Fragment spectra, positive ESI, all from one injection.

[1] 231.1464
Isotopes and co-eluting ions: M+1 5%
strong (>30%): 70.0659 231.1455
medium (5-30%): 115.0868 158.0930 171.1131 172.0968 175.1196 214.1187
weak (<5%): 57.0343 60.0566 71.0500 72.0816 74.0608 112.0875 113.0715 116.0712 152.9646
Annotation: Likely formula C9H18N4O3 ([M+H]+, ion C9H19N4O3+). Class: Carboxylic acids and derivatives. RT = 10.0 min.
Fragment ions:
57.0343 C3H5O+ (loss of C6H14N4O2)
70.0659 C4H8N+ (loss of C5H11N3O3)
71.0500 C4H7O+ (loss of C5H12N4O2)
72.0816 C4H10N+ (loss of C5H9N3O3)
112.0875 C5H10N3+ (loss of C4H9NO3)
113.0715 C5H9N2O+ (loss of C4H10N2O2)
115.0868 C5H11N2O+ (loss of C4H8N2O2)
116.0712 C5H10NO2+ (loss of C4H9N3O)
158.0930 C6H12N3O2+ (loss of C3H7NO)
171.1131 C8H15N2O2+ (loss of CH4N2O)
172.0968 C8H14NO3+ (loss of CH5N3)
175.1196 C6H15N4O2+ (loss of C3H4O)
214.1187 C9H16N3O3+ (loss of NH3)
231.1455 C9H19N4O3+ precursor

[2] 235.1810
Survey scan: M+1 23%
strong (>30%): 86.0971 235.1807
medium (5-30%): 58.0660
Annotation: Likely formula C14H22N2O ([M+H]+, ion C14H23N2O+). RT = 10.1 min.
Fragment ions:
58.0660 C3H8N+ (loss of C11H15NO)
86.0971 C5H12N+ (loss of C9H11NO)
235.1807 C14H23N2O+ precursor

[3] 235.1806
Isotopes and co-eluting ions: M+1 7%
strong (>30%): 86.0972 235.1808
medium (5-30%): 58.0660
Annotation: Likely formula C14H22N2O ([M+H]+, ion C14H23N2O+). RT = 10.3 min.
Fragment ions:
58.0660 C3H8N+ (loss of C11H15NO)
86.0972 C5H12N+ (loss of C9H11NO)
235.1808 C14H23N2O+ precursor

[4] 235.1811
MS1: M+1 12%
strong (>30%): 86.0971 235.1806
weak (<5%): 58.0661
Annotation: Likely formula C14H22N2O ([M+H]+, ion C14H23N2O+). RT = 11.0 min.
Fragment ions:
58.0661 C3H8N+ (loss of C11H15NO)
86.0971 C5H12N+ (loss of C9H11NO)
235.1806 C14H23N2O+ precursor

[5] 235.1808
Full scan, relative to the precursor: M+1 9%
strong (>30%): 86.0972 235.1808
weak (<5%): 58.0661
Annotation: Likely formula C14H22N2O ([M+H]+, ion C14H23N2O+). RT = 11.6 min.
Fragment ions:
58.0661 C3H8N+ (loss of C11H15NO)
86.0972 C5H12N+ (loss of C9H11NO)
235.1808 C14H23N2O+ precursor

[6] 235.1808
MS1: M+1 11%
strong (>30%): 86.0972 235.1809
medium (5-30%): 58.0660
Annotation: Likely formula C14H22N2O ([M+H]+, ion C14H23N2O+). RT = 11.6 min.
Fragment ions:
58.0660 C3H8N+ (loss of C11H15NO)
86.0972 C5H12N+ (loss of C9H11NO)
235.1809 C14H23N2O+ precursor

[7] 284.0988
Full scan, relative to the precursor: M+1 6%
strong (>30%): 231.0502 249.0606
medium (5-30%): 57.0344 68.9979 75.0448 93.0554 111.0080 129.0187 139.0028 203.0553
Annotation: Likely formula C9H14O9 ([M+NH4]+, ion C9H18NO9+). Class: Carboxylic acids and derivatives. RT = 11.8 min.
Possible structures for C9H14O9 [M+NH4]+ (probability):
Monoglyceride, O=C(O)CC(O)(CC(=O)OCC(O)CO)C(=O)O, p=0.31
O=C(O)CC(O)(CC(=O)OC(CO)CO)C(=O)O, p=0.06
3-(2,3-dihydroxypropoxycarbonyl)-3-hydroxypentanedioic acid, O=C(O)CC(O)(CC(=O)O)C(=O)OCC(O)CO, p=0.05
none of these, p=0.58
Fragment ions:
57.0344 C3H5O+
68.9979 C3HO2+
75.0448 C3H7O2+
93.0554 C3H9O3+ (loss of C6H9NO6)
111.0080 C5H3O3+ (loss of C4H15NO6)
129.0187 C5H5O4+ (loss of C4H13NO5)
203.0553 C8H11O6+ (loss of CH7NO3)
231.0502 C9H11O7+ (loss of 2 H2O + NH3)
249.0606 C9H13O8+ (loss of H2O + NH3)

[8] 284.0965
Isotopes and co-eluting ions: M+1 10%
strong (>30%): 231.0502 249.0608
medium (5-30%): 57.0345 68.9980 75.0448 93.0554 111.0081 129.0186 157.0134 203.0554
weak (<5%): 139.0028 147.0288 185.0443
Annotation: Likely formula C9H14O9 ([M+NH4]+, ion C9H18NO9+). Class: Carboxylic acids and derivatives. RT = 11.9 min.
Possible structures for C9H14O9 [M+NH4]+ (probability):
Monoglyceride, O=C(O)CC(O)(CC(=O)OCC(O)CO)C(=O)O, p=0.31
O=C(O)CC(O)(CC(=O)OC(CO)CO)C(=O)O, p=0.06
3-(2,3-dihydroxypropoxycarbonyl)-3-hydroxypentanedioic acid, O=C(O)CC(O)(CC(=O)O)C(=O)OCC(O)CO, p=0.05
none of these, p=0.58
Fragment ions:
57.0345 C3H5O+
68.9980 C3HO2+
75.0448 C3H7O2+
93.0554 C3H9O3+ (loss of C6H9NO6)
111.0081 C5H3O3+ (loss of C4H15NO6)
129.0186 C5H5O4+ (loss of C4H13NO5)
157.0134 C6H5O5+ (loss of C3H13NO4)
203.0554 C8H11O6+ (loss of CH7NO3)
231.0502 C9H11O7+ (loss of 2 H2O + NH3)
249.0608 C9H13O8+ (loss of H2O + NH3)

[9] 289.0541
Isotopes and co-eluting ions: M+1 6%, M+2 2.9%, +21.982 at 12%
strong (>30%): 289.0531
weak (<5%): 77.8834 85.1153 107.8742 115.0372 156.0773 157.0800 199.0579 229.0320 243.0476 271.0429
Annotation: Likely formula C9H14O9 ([M+Na]+, ion C9H14NaO9+). Class: Carboxylic acids and derivatives. This ion alone may not settle the call. RT = 12.0 min.
Fragment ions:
115.0372 C3H8NaO3+ (loss of C6H6O6)
199.0579 C7H12NaO5+ (loss of C2H2O4)
229.0320 C7H10NaO7+ (loss of C2H4O2)
243.0476 C8H12NaO7+ (loss of CH2O2)
271.0429 C9H12NaO8+ (loss of H2O)
289.0531 C9H14NaO9+ precursor

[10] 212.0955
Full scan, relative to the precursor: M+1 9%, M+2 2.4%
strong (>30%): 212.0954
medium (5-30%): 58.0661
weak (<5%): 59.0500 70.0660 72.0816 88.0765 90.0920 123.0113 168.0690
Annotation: Composition C7H18NO4S+; not identified further. RT = 12.0 min.
Possible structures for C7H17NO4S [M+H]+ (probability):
C[N+](C)(CCO)CCCS(=O)(=O)[O-], p=0.30
none of these, p=0.70
Fragment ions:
58.0661 C3H8N+ (loss of C4H10O4S)
59.0500 C3H7O+ (loss of C4H11NO3S)
70.0660 C4H8N+ (loss of C3H10O4S)
72.0816 C4H10N+ (loss of C3H8O4S)
88.0765 C4H10NO+ (loss of C3H8O3S)
90.0920 C4H12NO+ (loss of C3H6O3S)
123.0113 C3H7O3S+ (loss of C4H11NO)
168.0690 C5H14NO3S+ (loss of C2H4O)
212.0954 C7H18NO4S+ precursor

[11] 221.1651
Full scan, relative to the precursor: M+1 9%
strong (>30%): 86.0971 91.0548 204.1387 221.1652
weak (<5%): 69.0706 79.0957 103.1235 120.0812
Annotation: Likely formula C13H20N2O ([M+H]+, ion C13H21N2O+). Class: Benzene and substituted derivatives. RT = 12.2 min.
Possible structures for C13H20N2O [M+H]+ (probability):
N-(5-aminopentyl)-2-phenylacetamide, NCCCCCNC(=O)Cc1ccccc1 (in silico), p=0.23
none of these, p=0.77
Fragment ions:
69.0706 C5H9+ (loss of C8H12N2O)
86.0971 C5H12N+ (loss of C8H9NO)
91.0548 C7H7+ (loss of C6H14N2O)
103.1235 C5H15N2+ (loss of C8H6O)
204.1387 C13H18NO+ (loss of NH3)
221.1652 C13H21N2O+ precursor

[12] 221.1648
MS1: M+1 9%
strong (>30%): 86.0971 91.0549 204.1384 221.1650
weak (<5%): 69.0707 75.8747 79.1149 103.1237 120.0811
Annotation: Likely formula C13H20N2O ([M+H]+, ion C13H21N2O+). Class: Benzene and substituted derivatives. RT = 12.3 min.
Possible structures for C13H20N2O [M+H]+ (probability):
N-(5-aminopentyl)-2-phenylacetamide, NCCCCCNC(=O)Cc1ccccc1 (in silico), p=0.23
none of these, p=0.77
Fragment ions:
69.0707 C5H9+ (loss of C8H12N2O)
86.0971 C5H12N+ (loss of C8H9NO)
91.0549 C7H7+ (loss of C6H14N2O)
103.1237 C5H15N2+ (loss of C8H6O)
120.0811 C8H10N+ (loss of C5H11NO)
204.1384 C13H18NO+ (loss of NH3)
221.1650 C13H21N2O+ precursor

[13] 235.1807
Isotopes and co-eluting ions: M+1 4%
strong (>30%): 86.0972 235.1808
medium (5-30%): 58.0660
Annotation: Likely formula C14H22N2O ([M+H]+, ion C14H23N2O+). RT = 15.4 min.
Fragment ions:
58.0660 C3H8N+ (loss of C11H15NO)
86.0972 C5H12N+ (loss of C9H11NO)
235.1808 C14H23N2O+ precursor

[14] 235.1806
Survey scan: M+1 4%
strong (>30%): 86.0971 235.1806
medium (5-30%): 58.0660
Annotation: Likely formula C14H22N2O ([M+H]+, ion C14H23N2O+). RT = 16.7 min.
Fragment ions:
58.0660 C3H8N+ (loss of C11H15NO)
86.0971 C5H12N+ (loss of C9H11NO)
235.1806 C14H23N2O+ precursor

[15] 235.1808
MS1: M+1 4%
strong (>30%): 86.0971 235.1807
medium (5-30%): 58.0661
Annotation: Likely formula C14H22N2O ([M+H]+, ion C14H23N2O+). RT = 18.0 min.
Fragment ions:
58.0661 C3H8N+ (loss of C11H15NO)
86.0971 C5H12N+ (loss of C9H11NO)
235.1807 C14H23N2O+ precursor

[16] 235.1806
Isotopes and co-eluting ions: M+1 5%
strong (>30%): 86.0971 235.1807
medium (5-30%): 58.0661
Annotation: Likely formula C14H22N2O ([M+H]+, ion C14H23N2O+). RT = 19.3 min.
Fragment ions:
58.0661 C3H8N+ (loss of C11H15NO)
86.0971 C5H12N+ (loss of C9H11NO)
235.1807 C14H23N2O+ precursor

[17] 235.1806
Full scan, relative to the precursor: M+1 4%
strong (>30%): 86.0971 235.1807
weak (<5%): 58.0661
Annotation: Likely formula C14H22N2O ([M+H]+, ion C14H23N2O+). RT = 20.6 min.
Fragment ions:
58.0661 C3H8N+ (loss of C11H15NO)
86.0971 C5H12N+ (loss of C9H11NO)
235.1807 C14H23N2O+ precursor

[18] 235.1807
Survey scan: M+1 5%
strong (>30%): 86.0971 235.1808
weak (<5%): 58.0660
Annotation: Likely formula C14H22N2O ([M+H]+, ion C14H23N2O+). RT = 23.1 min.
Fragment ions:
58.0660 C3H8N+ (loss of C11H15NO)
86.0971 C5H12N+ (loss of C9H11NO)
235.1808 C14H23N2O+ precursor

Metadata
Organism or sample type: Homo sapiens
MS platform: Thermo Q Exactive HF hybrid Orbitrap
Study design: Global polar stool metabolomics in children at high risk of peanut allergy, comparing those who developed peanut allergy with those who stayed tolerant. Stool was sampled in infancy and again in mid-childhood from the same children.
Material: feces
Clinical group: not peanut allergic (tolerant)
Time: infancy
This injection: allergic infant: Tolerant infant; chromatography: HILIC; SeQuant ZIC-pHILIC (150 x 2.1 mm,5um)
Project: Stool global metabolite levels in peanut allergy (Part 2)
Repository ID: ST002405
